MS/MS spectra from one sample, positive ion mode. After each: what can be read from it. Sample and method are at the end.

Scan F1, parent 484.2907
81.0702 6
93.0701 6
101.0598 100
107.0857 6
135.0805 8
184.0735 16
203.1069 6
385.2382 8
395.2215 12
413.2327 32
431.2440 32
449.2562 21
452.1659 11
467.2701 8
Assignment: Likely formula C25H38O8 ([M+NH4]+, ion C25H42NO8+). RT = 521 s.
Fragment ions: 81.0702 C6H9+ | 93.0701 C7H9+ | 101.0598 C5H9O2+ | 107.0857 C8H11+ | 135.0805 C9H11O+ | 184.0735 C9H12O4+• | 203.1069 C13H15O2+ | 385.2382 C24H33O4+ (loss of CH9NO4) | 395.2215 C25H31O4+ (loss of H11NO4) | 413.2327 C25H33O5+ (loss of H9NO3) | 431.2440 C25H35O6+ (loss of 2 H2O + NH3)

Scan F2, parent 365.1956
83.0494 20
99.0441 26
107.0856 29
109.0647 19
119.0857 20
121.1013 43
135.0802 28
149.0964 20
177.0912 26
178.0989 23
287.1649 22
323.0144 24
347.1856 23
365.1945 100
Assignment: The ion is C20H29O6+. RT = 520 s.
Fragment ions: 83.0494 C5H7O+ | 99.0441 C5H7O2+ | 107.0856 C8H11+ | 109.0647 C7H9O+ | 119.0857 C9H11+ | 121.1013 C9H13+ | 135.0802 C9H11O+ | 149.0964 C10H13O+ | 177.0912 C11H13O2+ (loss of C9H16O4) | 178.0989 C11H14O2+• | 287.1649 C18H23O3+ (loss of C2H6O3) | 347.1856 C20H27O5+ (loss of H2O) | 365.1945 C20H29O6+ precursor

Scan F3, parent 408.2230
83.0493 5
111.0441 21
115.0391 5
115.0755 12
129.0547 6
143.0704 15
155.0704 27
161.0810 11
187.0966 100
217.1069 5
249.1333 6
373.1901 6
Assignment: Likely formula C18H30O9 ([M+NH4]+, ion C18H34NO9+). Class: Carboxylic acids and derivatives. RT = 504 s.
Fragment ions: 83.0493 C5H7O+ | 111.0441 C6H7O2+ | 115.0391 C5H7O3+ | 115.0755 C6H11O2+ | 129.0547 C6H9O3+ | 143.0704 C7H11O3+ | 155.0704 C8H11O3+ | 161.0810 C7H13O4+ | 187.0966 C9H15O4+ | 217.1069 C10H17O5+ (loss of C8H17NO4) | 249.1333 C11H21O6+ (loss of C7H13NO3)
Structure candidates for C18H30O9 [M+NH4]+, most likely first: 16% COC(=O)CCCCC(=O)OCCOCCOC(=O)CCCCC(=O)OC (in silico) | 5% CCCC(C(=O)OC)C(=O)OCCOCCOC(=O)C(CCC)C(=O)OC | 5% COC(=O)C(C(=O)OCCOCCOC(=O)C(C(=O)OC)C(C)C)C(C)C | 74% something else

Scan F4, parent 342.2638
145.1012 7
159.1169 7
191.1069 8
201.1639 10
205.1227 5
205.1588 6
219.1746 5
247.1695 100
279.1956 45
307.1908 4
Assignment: Likely formula C19H32O4 ([M+NH4]+, ion C19H36NO4+). RT = 545 s.
Fragment ions: 145.1012 C11H13+ (loss of C8H23NO4) | 159.1169 C12H15+ (loss of C7H21NO4) | 247.1695 C16H23O2+ (loss of C3H13NO2) | 279.1956 C17H27O3+ (loss of C2H9NO)

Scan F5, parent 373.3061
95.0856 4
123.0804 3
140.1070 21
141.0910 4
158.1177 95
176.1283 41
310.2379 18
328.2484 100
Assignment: Tentative composition C20H41N2O4+. RT = 528 s.
Fragment ions: 140.1070 C8H14NO+ | 158.1177 C8H16NO2+ | 176.1283 C8H18NO3+ (loss of C12H23NO) | 310.2379 C18H32NO3+ (loss of C2H9NO) | 328.2484 C18H34NO4+ (loss of C2H7N)

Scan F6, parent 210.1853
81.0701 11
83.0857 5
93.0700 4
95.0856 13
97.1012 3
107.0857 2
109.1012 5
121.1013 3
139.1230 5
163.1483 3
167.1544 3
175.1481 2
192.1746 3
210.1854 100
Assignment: The ion is C13H24NO+. RT = 539 s.
Fragment ions: 81.0701 C6H9+ (loss of C7H15NO) | 83.0857 C6H11+ (loss of C7H13NO) | 93.0700 C7H9+ (loss of C6H15NO) | 95.0856 C7H11+ (loss of C6H13NO) | 97.1012 C7H13+ (loss of C6H11NO) | 107.0857 C8H11+ (loss of C5H13NO) | 109.1012 C8H13+ (loss of C5H11NO) | 121.1013 C9H13+ (loss of C4H11NO) | 163.1483 C12H19+ (loss of CH5NO) | 175.1481 C13H19+ (loss of H2O + NH3) | 192.1746 C13H22N+ (loss of H2O) | 210.1854 C13H24NO+ precursor

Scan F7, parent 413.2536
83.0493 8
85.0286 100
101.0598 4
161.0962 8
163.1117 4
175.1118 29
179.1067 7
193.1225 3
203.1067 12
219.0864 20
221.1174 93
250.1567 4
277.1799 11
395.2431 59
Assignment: Tentative composition C22H37O7+. RT = 516 s.
Fragment ions: 83.0493 C5H7O+ | 85.0286 C4H5O2+ | 101.0598 C5H9O2+ | 161.0962 C11H13O+ | 175.1118 C12H15O+ | 179.1067 C11H15O2+ | 203.1067 C13H15O2+ | 219.0864 C9H15O6+ (loss of C13H22O) | 221.1174 C13H17O3+ (loss of C9H20O4) | 277.1799 C17H25O3+ (loss of C5H12O4) | 395.2431 C22H35O6+ (loss of H2O)

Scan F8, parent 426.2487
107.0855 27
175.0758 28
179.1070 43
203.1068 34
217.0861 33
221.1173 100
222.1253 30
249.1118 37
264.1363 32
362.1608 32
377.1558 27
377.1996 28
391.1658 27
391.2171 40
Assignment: Likely formula C22H32O7 ([M+NH4]+, ion C22H36NO7+). RT = 501 s.
Fragment ions: 107.0855 C8H11+ | 175.0758 C11H11O2+ | 179.1070 C11H15O2+ | 203.1068 C13H15O2+ | 217.0861 C13H13O3+ | 221.1173 C13H17O3+ | 222.1253 C13H18O3+• | 249.1118 C14H17O4+ (loss of C8H19NO3) | 264.1363 C15H20O4+•

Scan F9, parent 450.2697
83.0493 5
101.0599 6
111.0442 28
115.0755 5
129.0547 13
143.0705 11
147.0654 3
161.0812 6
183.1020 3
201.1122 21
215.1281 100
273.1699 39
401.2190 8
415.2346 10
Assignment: Likely formula C21H36O9 ([M+NH4]+, ion C21H40NO9+). RT = 544 s.
Fragment ions: 83.0493 C5H7O+ | 101.0599 C5H9O2+ | 111.0442 C6H7O2+ | 115.0755 C6H11O2+ | 129.0547 C6H9O3+ | 143.0705 C7H11O3+ | 161.0812 C7H13O4+ | 201.1122 C10H17O4+ | 215.1281 C11H19O4+ | 273.1699 C14H25O5+ (loss of C7H15NO4)

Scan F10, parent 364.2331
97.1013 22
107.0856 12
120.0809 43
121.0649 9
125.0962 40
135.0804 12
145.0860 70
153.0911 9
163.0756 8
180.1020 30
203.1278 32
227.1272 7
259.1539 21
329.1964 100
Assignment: The ion is C17H34NO7+. RT = 560 s.
Fragment ions: 97.1013 C7H13+ | 107.0856 C8H11+ | 121.0649 C8H9O+ | 125.0962 C8H13O+ | 135.0804 C9H11O+ | 145.0860 C7H13O3+ | 153.0911 C9H13O2+ | 163.0756 C10H11O2+ | 180.1020 C10H14NO2+ (loss of C7H20O5) | 203.1278 C10H19O4+ (loss of C7H15NO3) | 259.1539 C13H23O5+ (loss of C4H11NO2) | 329.1964 C17H29O6+ (loss of H2O + NH3)

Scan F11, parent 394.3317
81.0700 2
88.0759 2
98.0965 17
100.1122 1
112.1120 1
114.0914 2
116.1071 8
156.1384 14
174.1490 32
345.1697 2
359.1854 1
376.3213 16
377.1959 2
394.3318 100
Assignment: Likely formula C24H43NO3 ([M+H]+, ion C24H44NO3+). RT = 567 s.
Fragment ions: 81.0700 C6H9+ | 88.0759 C4H10NO+ | 98.0965 C6H12N+ | 100.1122 C6H14N+ | 112.1120 C7H14N+ | 114.0914 C6H12NO+ | 116.1071 C6H14NO+ | 156.1384 C9H18NO+ | 174.1490 C9H20NO2+ | 376.3213 C24H42NO2+ (loss of H2O) | 394.3318 C24H44NO3+ precursor

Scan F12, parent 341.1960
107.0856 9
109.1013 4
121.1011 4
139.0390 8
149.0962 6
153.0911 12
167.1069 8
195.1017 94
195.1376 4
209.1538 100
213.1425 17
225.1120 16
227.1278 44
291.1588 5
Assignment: Likely formula C18H28O6 ([M+H]+, ion C18H29O6+). RT = 568 s.
Fragment ions: 107.0856 C8H11+ | 121.1011 C9H13+ | 139.0390 C7H7O3+ | 149.0962 C10H13O+ (loss of C8H16O5) | 153.0911 C9H13O2+ (loss of C9H16O4) | 167.1069 C10H15O2+ (loss of C8H14O4) | 195.1017 C11H15O3+ (loss of C7H14O3) | 195.1376 C12H19O2+ (loss of C6H10O4) | 209.1538 C13H21O2+ (loss of C5H8O4) | 225.1120 C12H17O4+ (loss of C6H12O2) | 227.1278 C12H19O4+ (loss of C6H10O2) | 291.1588 C17H23O4+ (loss of CH6O2)

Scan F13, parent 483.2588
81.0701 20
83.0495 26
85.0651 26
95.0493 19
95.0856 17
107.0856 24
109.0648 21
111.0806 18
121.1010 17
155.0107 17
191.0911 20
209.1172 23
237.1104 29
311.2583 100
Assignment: Formula only (level 4): ion C25H39O9+; adduct uncertain. RT = 500 s.
Fragment ions: 81.0701 C6H9+ | 83.0495 C5H7O+ | 85.0651 C5H9O+ | 95.0493 C6H7O+ | 95.0856 C7H11+ | 107.0856 C8H11+ | 109.0648 C7H9O+ | 111.0806 C7H11O+ | 121.1010 C9H13+ | 191.0911 C8H15O5+ | 209.1172 C12H17O3+ | 311.2583 C19H35O3+ (loss of C6H4O6)

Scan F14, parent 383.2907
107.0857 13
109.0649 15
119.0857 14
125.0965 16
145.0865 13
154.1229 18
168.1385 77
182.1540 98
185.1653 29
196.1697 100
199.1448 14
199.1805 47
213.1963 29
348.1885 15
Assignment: The ion is best explained as C21H39N2O4+. RT = 512 s.
Fragment ions: 107.0857 C8H11+ | 109.0649 C7H9O+ | 119.0857 C9H11+ | 125.0965 C8H13O+ | 145.0865 C7H13O3+ | 154.1229 C9H16NO+ | 168.1385 C10H18NO+ | 182.1540 C11H20NO+ | 185.1653 C10H21N2O+ (loss of C11H18O3) | 196.1697 C12H22NO+ (loss of C9H17NO3) | 199.1448 C10H19N2O2+ (loss of C11H20O2) | 199.1805 C11H23N2O+ (loss of C10H16O3) | 213.1963 C12H25N2O+ (loss of C9H14O3)

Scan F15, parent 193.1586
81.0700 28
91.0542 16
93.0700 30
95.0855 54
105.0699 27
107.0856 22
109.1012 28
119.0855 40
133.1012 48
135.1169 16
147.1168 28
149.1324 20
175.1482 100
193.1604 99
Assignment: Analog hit: 12-Hydroxy lauric acid | O=C(O)CCCCCCCCCCCO | [M+H-2H2O]+ | delta +12.0000 | +C. Ion formula C13H21O+. The formula is firmer than the structure. RT = 553 s.
Fragment ions: 81.0700 C6H9+ (loss of C7H12O) | 91.0542 C7H7+ (loss of C6H14O) | 93.0700 C7H9+ (loss of C6H12O) | 95.0855 C7H11+ (loss of C6H10O) | 105.0699 C8H9+ (loss of C5H12O) | 107.0856 C8H11+ (loss of C5H10O) | 109.1012 C8H13+ (loss of C5H8O) | 119.0855 C9H11+ (loss of C4H10O) | 133.1012 C10H13+ (loss of C3H8O) | 135.1169 C10H15+ (loss of C3H6O) | 147.1168 C11H15+ (loss of C2H6O) | 149.1324 C11H17+ (loss of C2H4O) | 175.1482 C13H19+ (loss of H2O) | 193.1604 C13H21O+ precursor

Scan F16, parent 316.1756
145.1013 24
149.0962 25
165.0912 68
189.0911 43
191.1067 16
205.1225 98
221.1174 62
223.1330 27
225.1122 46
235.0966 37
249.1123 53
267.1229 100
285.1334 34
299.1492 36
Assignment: Likely formula C15H22O6 ([M+NH4]+, ion C15H26NO6+). RT = 511 s.
Fragment ions: 145.1013 C11H13+ (loss of C4H13NO6) | 149.0962 C10H13O+ (loss of C5H13NO5) | 165.0912 C10H13O2+ (loss of C5H13NO4) | 189.0911 C12H13O2+ (loss of C3H13NO4) | 191.1067 C12H15O2+ (loss of C3H11NO4) | 205.1225 C13H17O2+ (loss of C2H9NO4) | 221.1174 C13H17O3+ (loss of C2H9NO3) | 223.1330 C13H19O3+ (loss of C2H7NO3) | 225.1122 C12H17O4+ (loss of C3H9NO2) | 235.0966 C13H15O4+ (loss of C2H11NO2) | 249.1123 C14H17O4+ (loss of CH9NO2) | 267.1229 C14H19O5+ (loss of CH7NO) | 285.1334 C14H21O6+ (loss of CH5N) | 299.1492 C15H23O6+ (loss of NH3)

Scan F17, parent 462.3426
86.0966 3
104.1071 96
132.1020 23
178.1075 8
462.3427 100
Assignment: The ion is C24H48NO7+. RT = 566 s.
Fragment ions: 104.1071 C5H14NO+ | 132.1020 C6H14NO2+ | 178.1075 C7H16NO4+ | 462.3427 C24H48NO7+ precursor

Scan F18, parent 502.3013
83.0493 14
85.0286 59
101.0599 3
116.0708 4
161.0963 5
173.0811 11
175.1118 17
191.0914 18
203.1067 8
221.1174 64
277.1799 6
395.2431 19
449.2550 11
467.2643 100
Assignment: Likely formula C25H40O9 ([M+NH4]+, ion C25H44NO9+). RT = 529 s.
Fragment ions: 83.0493 C5H7O+ | 85.0286 C4H5O2+ | 161.0963 C11H13O+ | 173.0811 C8H13O4+ | 175.1118 C12H15O+ | 191.0914 C8H15O5+ | 203.1067 C13H15O2+ | 221.1174 C13H17O3+ | 277.1799 C17H25O3+ | 395.2431 C22H35O6+ (loss of C3H9NO3) | 467.2643 C25H39O8+ (loss of H2O + NH3)

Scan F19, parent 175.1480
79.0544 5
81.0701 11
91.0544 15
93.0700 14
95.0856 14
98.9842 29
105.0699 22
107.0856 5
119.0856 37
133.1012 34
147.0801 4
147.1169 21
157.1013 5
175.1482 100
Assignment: The ion is C13H19+. May be an in-source fragment. RT = 554 s.
Fragment ions: 79.0544 C6H7+ (loss of C7H12) | 81.0701 C6H9+ (loss of C7H10) | 91.0544 C7H7+ (loss of C6H12) | 93.0700 C7H9+ (loss of C6H10) | 95.0856 C7H11+ (loss of C6H8) | 105.0699 C8H9+ (loss of C5H10) | 107.0856 C8H11+ (loss of C5H8) | 119.0856 C9H11+ (loss of C4H8) | 133.1012 C10H13+ (loss of C3H6) | 147.1169 C11H15+ (loss of C2H4) | 175.1482 C13H19+ precursor

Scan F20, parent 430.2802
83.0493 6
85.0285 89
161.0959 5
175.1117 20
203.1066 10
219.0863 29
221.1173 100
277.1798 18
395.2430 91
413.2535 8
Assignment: The ion is C22H40NO7+. RT = 516 s.
Fragment ions: 83.0493 C5H7O+ | 85.0285 C4H5O2+ | 161.0959 C11H13O+ | 175.1117 C12H15O+ | 203.1066 C13H15O2+ | 219.0863 C9H15O6+ | 221.1173 C13H17O3+ | 395.2430 C22H35O6+ (loss of H2O + NH3) | 413.2535 C22H37O7+ (loss of NH3)

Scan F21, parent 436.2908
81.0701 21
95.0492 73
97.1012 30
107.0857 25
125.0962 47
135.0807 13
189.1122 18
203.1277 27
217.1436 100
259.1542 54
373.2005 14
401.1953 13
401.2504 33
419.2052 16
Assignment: Likely formula C21H38O8 ([M+NH4]+, ion C21H42NO8+). RT = 528 s.
Fragment ions: 81.0701 C6H9+ | 95.0492 C6H7O+ | 97.1012 C7H13+ | 107.0857 C8H11+ | 125.0962 C8H13O+ | 135.0807 C9H11O+ | 189.1122 C9H17O4+ | 203.1277 C10H19O4+ | 217.1436 C11H21O4+ | 259.1542 C13H23O5+ (loss of C8H19NO3)

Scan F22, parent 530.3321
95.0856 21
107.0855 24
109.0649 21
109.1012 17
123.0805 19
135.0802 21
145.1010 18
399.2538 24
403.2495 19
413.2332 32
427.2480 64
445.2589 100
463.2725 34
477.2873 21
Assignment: Likely formula C27H44O9 ([M+NH4]+, ion C27H48NO9+). RT = 567 s.
Fragment ions: 95.0856 C7H11+ | 107.0855 C8H11+ | 109.0649 C7H9O+ | 109.1012 C8H13+ | 123.0805 C8H11O+ | 135.0802 C9H11O+ | 145.1010 C11H13+ | 399.2538 C25H35O4+ (loss of C2H13NO5) | 413.2332 C25H33O5+ (loss of C2H15NO4) | 427.2480 C26H35O5+ (loss of CH13NO4) | 445.2589 C26H37O6+ (loss of CH11NO3)

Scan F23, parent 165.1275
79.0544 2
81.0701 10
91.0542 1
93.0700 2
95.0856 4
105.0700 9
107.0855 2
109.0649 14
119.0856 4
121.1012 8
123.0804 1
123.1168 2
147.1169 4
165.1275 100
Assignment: The ion is C11H17O+. RT = 521 s.
Fragment ions: 79.0544 C6H7+ (loss of C5H10O) | 81.0701 C6H9+ (loss of C5H8O) | 91.0542 C7H7+ (loss of C4H10O) | 93.0700 C7H9+ (loss of C4H8O) | 95.0856 C7H11+ (loss of C4H6O) | 105.0700 C8H9+ (loss of C3H8O) | 107.0855 C8H11+ (loss of C3H6O) | 109.0649 C7H9O+ (loss of C4H8) | 119.0856 C9H11+ (loss of C2H6O) | 121.1012 C9H13+ (loss of C2H4O) | 123.0804 C8H11O+ (loss of C3H6) | 123.1168 C9H15+ (loss of C2H2O) | 147.1169 C11H15+ (loss of H2O) | 165.1275 C11H17O+ precursor

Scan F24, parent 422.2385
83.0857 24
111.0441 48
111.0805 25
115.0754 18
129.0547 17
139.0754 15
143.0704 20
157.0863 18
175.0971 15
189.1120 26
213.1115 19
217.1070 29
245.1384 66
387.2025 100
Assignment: Likely formula C19H32O9 ([M+NH4]+, ion C19H36NO9+). RT = 513 s.
Fragment ions: 83.0857 C6H11+ | 111.0441 C6H7O2+ | 111.0805 C7H11O+ | 115.0754 C6H11O2+ | 129.0547 C6H9O3+ | 139.0754 C8H11O2+ | 143.0704 C7H11O3+ | 157.0863 C8H13O3+ | 175.0971 C8H15O4+ | 189.1120 C9H17O4+ | 213.1115 C11H17O4+ | 217.1070 C10H17O5+ | 245.1384 C12H21O5+ (loss of C7H15NO4) | 387.2025 C19H31O8+ (loss of H2O + NH3)

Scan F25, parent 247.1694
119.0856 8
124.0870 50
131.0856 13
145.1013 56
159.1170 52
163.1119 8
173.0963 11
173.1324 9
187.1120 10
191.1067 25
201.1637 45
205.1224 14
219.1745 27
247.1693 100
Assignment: The ion is C16H23O2+. RT = 545 s.
Fragment ions: 119.0856 C9H11+ (loss of C7H12O2) | 131.0856 C10H11+ (loss of C6H12O2) | 145.1013 C11H13+ (loss of C5H10O2) | 159.1170 C12H15+ (loss of C4H8O2) | 163.1119 C11H15O+ (loss of C5H8O) | 173.0963 C12H13O+ (loss of C4H10O) | 173.1324 C13H17+ (loss of C3H6O2) | 187.1120 C13H15O+ (loss of C3H8O) | 191.1067 C12H15O2+ (loss of C4H8) | 201.1637 C15H21+ (loss of CH2O2) | 205.1224 C13H17O2+ (loss of C3H6) | 219.1745 C15H23O+ (loss of CO) | 247.1693 C16H23O2+ precursor

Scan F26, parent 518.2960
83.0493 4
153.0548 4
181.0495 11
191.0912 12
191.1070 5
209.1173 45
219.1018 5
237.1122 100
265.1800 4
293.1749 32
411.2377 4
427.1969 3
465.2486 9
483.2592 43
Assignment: Likely formula C25H40O10 ([M+NH4]+, ion C25H44NO10+). RT = 498 s.
Fragment ions: 83.0493 C5H7O+ | 181.0495 C9H9O4+ | 191.0912 C8H15O5+ | 191.1070 C12H15O2+ | 209.1173 C12H17O3+ | 219.1018 C13H15O3+ | 237.1122 C13H17O4+ | 293.1749 C17H25O4+ | 465.2486 C25H37O8+ (loss of 2 H2O + NH3) | 483.2592 C25H39O9+ (loss of H2O + NH3)

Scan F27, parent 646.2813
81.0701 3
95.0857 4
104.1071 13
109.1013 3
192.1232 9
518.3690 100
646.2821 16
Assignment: No annotation. RT = 558 s

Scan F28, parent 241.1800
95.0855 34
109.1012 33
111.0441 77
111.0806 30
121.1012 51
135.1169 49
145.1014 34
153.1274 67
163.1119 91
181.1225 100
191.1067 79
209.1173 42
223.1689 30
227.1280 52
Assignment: The ion is C14H25O3+. RT = 542 s.
Fragment ions: 95.0855 C7H11+ (loss of C7H14O3) | 109.1012 C8H13+ (loss of C6H12O3) | 111.0441 C6H7O2+ (loss of C8H18O) | 111.0806 C7H11O+ (loss of C7H14O2) | 121.1012 C9H13+ (loss of C5H12O3) | 135.1169 C10H15+ (loss of C4H10O3) | 145.1014 C11H13+ (loss of C3H12O3) | 153.1274 C10H17O+ (loss of C4H8O2) | 163.1119 C11H15O+ (loss of C3H10O2) | 181.1225 C11H17O2+ (loss of C3H8O) | 223.1689 C14H23O2+ (loss of H2O)

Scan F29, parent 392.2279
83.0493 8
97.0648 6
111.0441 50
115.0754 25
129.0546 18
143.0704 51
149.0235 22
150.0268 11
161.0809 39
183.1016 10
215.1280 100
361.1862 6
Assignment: Likely formula C18H30O8 ([M+NH4]+, ion C18H34NO8+). RT = 563 s.
Fragment ions: 83.0493 C5H7O+ | 97.0648 C6H9O+ | 111.0441 C6H7O2+ | 115.0754 C6H11O2+ | 129.0546 C6H9O3+ | 143.0704 C7H11O3+ | 149.0235 C8H5O3+ | 161.0809 C7H13O4+ | 183.1016 C10H15O3+ | 215.1280 C11H19O4+ (loss of C7H15NO4) | 361.1862 C17H29O8+ (loss of CH5N)
Structure candidates for C18H30O8 [M+NH4]+, most likely first: 31% COC(=O)CCCCC(=O)OCCCCOC(=O)CCCCC(=O)OC | 69% something else

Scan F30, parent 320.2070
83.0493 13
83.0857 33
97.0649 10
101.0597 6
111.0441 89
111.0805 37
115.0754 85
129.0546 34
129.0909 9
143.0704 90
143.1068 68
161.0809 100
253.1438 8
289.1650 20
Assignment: The ion is C15H30NO6+. RT = 569 s.
Fragment ions: 83.0493 C5H7O+ | 83.0857 C6H11+ | 97.0649 C6H9O+ | 101.0597 C5H9O2+ | 111.0441 C6H7O2+ | 111.0805 C7H11O+ | 115.0754 C6H11O2+ | 129.0546 C6H9O3+ (loss of C9H21NO3) | 129.0909 C7H13O2+ (loss of C8H17NO4) | 143.0704 C7H11O3+ (loss of C8H19NO3) | 143.1068 C8H15O2+ (loss of C7H15NO4) | 161.0809 C7H13O4+ (loss of C8H17NO2) | 253.1438 C14H21O4+ (loss of CH9NO2) | 289.1650 C14H25O6+ (loss of CH5N)

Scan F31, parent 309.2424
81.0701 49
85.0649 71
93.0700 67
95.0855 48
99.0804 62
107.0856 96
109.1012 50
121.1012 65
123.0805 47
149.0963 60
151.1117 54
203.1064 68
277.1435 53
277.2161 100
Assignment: Likely formula C19H32O3 ([M+H]+, ion C19H33O3+). RT = 531 s.
Fragment ions: 81.0701 C6H9+ | 85.0649 C5H9O+ | 93.0700 C7H9+ | 95.0855 C7H11+ | 99.0804 C6H11O+ | 107.0856 C8H11+ | 109.1012 C8H13+ | 121.1012 C9H13+ (loss of C10H20O3) | 123.0805 C8H11O+ (loss of C11H22O2) | 149.0963 C10H13O+ (loss of C9H20O2) | 151.1117 C10H15O+ (loss of C9H18O2) | 277.2161 C18H29O2+ (loss of CH4O)

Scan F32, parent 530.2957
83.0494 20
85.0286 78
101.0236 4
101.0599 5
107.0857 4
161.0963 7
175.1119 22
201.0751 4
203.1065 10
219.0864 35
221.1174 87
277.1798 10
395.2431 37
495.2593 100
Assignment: Likely formula C26H40O10 ([M+NH4]+, ion C26H44NO10+). RT = 542 s.
Fragment ions: 83.0494 C5H7O+ | 85.0286 C4H5O2+ | 101.0236 C4H5O3+ | 101.0599 C5H9O2+ | 161.0963 C11H13O+ | 175.1119 C12H15O+ | 203.1065 C13H15O2+ | 219.0864 C9H15O6+ | 221.1174 C13H17O3+ | 277.1798 C17H25O3+ | 395.2431 C22H35O6+ (loss of C4H9NO4) | 495.2593 C26H39O9+ (loss of H2O + NH3)

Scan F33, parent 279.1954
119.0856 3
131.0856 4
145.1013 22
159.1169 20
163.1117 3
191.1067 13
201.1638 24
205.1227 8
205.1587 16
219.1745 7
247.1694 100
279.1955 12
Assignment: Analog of Methyl jasmonate (CCC=CCC1C(=O)CCC1CC(=O)OC); mass difference +54.0470, +C4H6. That gives C17H26O3 ([M+H]+). The link is tentative. RT = 544 s.
Fragment ions: 119.0856 C9H11+ (loss of C8H16O3) | 131.0856 C10H11+ (loss of C7H16O3) | 145.1013 C11H13+ (loss of C6H14O3) | 159.1169 C12H15+ (loss of C5H12O3) | 163.1117 C11H15O+ (loss of C6H12O2) | 191.1067 C12H15O2+ (loss of C5H12O) | 201.1638 C15H21+ (loss of C2H6O3) | 205.1227 C13H17O2+ (loss of C4H10O) | 205.1587 C14H21O+ (loss of C3H6O2) | 219.1745 C15H23O+ (loss of C2H4O2) | 247.1694 C16H23O2+ (loss of CH4O) | 279.1955 C17H27O3+ precursor

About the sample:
Source given for the study: Ocean Environmental Samples
Acquired on: Q Exactive
Study design: Environmental ocean samples from a plumes and blooms study were profiled by untargeted LC-MS on a Q Exactive. Domoic acid and related standards are included as reference compounds.
Sample: method: Q Exactive LC-MS
Data set: 220420 PlumesBlooms EnvMetabOrbi
Tags: Ocean
Repository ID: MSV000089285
